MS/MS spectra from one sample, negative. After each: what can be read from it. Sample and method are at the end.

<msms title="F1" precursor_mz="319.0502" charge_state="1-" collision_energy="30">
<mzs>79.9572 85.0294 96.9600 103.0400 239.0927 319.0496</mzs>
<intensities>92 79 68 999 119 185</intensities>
<ann>"" "C4H5O2-" "HO4S-" "C4H7O3-" "C12H15O5-" "precursor"</ann>
</msms>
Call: Ion C12H15O8S-, likely [M-H]- of C12H16O8S; structure open. Estimated probability 0.94.

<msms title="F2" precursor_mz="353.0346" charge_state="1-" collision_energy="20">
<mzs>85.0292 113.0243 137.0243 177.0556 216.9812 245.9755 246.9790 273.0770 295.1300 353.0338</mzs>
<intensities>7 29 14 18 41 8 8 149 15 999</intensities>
<ann>"C4H5O2-" "C5H5O3-" "C7H5O3-" "C10H9O3-" "C7H5O6S-" "" "" "C15H13O5-" "" "precursor"</ann>
</msms>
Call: Ion C15H13O8S-, likely [M-H]- of C15H14O8S; structure open. Estimated probability 0.98.

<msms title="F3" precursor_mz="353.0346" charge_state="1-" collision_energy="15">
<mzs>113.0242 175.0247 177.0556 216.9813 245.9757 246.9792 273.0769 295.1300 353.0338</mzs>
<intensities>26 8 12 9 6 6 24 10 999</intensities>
<ann>"C5H5O3-" "C6H7O6-" "C10H9O3-" "C7H5O6S-" "" "" "C15H13O5-" "" "precursor"</ann>
</msms>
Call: Ion C15H13O8S-, likely [M-H]- of C15H14O8S; structure open. Estimated probability 0.97.

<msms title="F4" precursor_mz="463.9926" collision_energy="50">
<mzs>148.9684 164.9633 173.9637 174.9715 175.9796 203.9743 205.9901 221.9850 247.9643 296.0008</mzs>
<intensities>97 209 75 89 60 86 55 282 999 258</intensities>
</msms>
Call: Not annotated.

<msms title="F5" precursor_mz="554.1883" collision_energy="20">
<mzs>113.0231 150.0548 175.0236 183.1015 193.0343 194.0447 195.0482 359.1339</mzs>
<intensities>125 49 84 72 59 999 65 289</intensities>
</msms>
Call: No confident match or formula.

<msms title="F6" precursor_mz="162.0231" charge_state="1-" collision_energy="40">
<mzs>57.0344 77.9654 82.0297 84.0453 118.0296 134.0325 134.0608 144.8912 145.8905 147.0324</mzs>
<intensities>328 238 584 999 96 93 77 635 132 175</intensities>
<ann>"C3H5O-" "" "C4H4NO-" "C4H6NO-" "" "" "" "" "" ""</ann>
</msms>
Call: Ion C5H8NO3S-, likely [M-H]- of C5H9NO3S; structure open. Likely class: Carboxylic acids and derivatives. Estimated probability 1.00.
Structure candidates for C5H9NO3S [M-H]-, most likely first: N-acetyl-l-cysteine, CC(=O)NC(CS)C(=O)O, p=0.38; 2-(2-oxoethylamino)-3-sulfanylpropanoic acid, O=CCNC(CS)C(=O)O, p=0.24; not listed, p=0.38

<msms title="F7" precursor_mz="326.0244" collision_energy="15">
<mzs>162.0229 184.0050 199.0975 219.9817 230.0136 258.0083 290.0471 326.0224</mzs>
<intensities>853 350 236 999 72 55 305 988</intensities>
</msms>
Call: Unknown.

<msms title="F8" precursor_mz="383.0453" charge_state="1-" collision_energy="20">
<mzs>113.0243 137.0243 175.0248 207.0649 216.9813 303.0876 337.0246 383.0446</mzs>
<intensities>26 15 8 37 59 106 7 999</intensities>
<ann>"C5H5O3-" "C7H5O3-" "C6H7O6-" "C11H11O4-" "C7H5O6S-" "C16H15O6-" "" "precursor"</ann>
</msms>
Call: Ion C16H15O9S-, likely [M-H]- of C16H16O9S; structure open. Likely class: Flavonoids. Estimated probability 0.97.

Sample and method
Species named by the depositors: Homo sapiens
Study: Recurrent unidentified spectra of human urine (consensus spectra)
